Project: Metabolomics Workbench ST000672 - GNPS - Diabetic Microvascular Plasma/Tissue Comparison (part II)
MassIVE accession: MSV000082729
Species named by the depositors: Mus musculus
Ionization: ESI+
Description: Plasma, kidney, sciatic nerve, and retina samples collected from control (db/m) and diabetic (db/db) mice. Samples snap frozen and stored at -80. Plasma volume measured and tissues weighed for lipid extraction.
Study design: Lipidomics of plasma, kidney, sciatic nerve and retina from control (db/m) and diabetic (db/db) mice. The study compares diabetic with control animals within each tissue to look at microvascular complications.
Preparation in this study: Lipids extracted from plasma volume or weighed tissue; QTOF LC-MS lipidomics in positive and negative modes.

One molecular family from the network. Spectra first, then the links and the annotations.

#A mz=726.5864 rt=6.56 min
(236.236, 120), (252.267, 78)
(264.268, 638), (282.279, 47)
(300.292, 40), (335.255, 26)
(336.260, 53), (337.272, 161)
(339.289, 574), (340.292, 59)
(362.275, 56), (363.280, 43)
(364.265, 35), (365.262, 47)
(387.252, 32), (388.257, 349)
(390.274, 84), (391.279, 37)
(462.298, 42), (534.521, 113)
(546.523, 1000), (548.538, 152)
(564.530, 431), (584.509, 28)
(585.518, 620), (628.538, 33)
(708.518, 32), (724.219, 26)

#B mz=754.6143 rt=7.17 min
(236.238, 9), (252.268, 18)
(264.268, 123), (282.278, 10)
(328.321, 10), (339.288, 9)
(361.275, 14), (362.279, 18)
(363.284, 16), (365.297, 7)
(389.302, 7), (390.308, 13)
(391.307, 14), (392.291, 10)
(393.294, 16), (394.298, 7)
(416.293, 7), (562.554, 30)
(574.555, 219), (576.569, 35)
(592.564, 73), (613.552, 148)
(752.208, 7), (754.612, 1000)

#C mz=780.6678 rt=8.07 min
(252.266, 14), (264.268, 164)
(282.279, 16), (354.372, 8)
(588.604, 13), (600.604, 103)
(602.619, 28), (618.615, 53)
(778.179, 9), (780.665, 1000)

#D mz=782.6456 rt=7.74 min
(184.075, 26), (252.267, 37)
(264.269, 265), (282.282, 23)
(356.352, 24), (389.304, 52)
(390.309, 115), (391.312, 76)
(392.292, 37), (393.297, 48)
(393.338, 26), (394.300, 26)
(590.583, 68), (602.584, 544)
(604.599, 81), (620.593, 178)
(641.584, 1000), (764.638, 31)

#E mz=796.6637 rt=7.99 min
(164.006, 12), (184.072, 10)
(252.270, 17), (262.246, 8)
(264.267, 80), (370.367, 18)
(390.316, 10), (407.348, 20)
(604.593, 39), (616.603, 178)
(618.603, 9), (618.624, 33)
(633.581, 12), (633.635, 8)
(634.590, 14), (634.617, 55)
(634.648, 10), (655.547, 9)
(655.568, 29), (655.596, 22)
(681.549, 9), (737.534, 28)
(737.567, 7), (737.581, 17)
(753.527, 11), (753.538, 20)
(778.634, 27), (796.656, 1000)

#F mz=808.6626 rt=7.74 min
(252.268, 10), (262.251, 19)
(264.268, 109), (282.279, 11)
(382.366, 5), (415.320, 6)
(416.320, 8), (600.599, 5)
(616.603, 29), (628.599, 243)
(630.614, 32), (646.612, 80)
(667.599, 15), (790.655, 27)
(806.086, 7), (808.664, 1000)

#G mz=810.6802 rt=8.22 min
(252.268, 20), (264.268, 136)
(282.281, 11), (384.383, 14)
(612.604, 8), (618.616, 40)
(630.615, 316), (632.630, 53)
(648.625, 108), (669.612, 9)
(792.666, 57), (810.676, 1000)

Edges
D - B: 28.031 (+C2H4)
D - A: 56.059 (+C4H8)
F - B: 54.048 (+C4H6)
G - F: 2.018 (+H2)
F - C: 27.995 (+CO)
G - E: 14.017 (+CH2)

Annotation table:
D: Ion C46H88NO8+, likely [M+H]+ of C46H87NO8; structure open.
B: Level 3: HexCer 18:1;O2/20:1 | C44H83NO8 | [M+H]+.
A: Level 3: HexCer 18:1;O2/18:1 | C42H79NO8 | [M+H]+. Double-bond positions are not determined.
F: Fragments are those of a hexosylceramide. Mass fits HexCer 18:1;O2/24:2, C48H89NO8, as [M+H]+. Double-bond positions are not determined.
G: HexCer 18:1;O2/24:1, C48H91NO8, [M+H]+; hexosylceramide by its class-specific fragments.
C: Ion C47H90NO7+, likely [M+H-H2O]+ of C47H91NO8; structure open.
E: Level 3: HexCer 18:1;O2/23:1 | C47H89NO8 | [M+H]+. Double-bond positions are not determined.
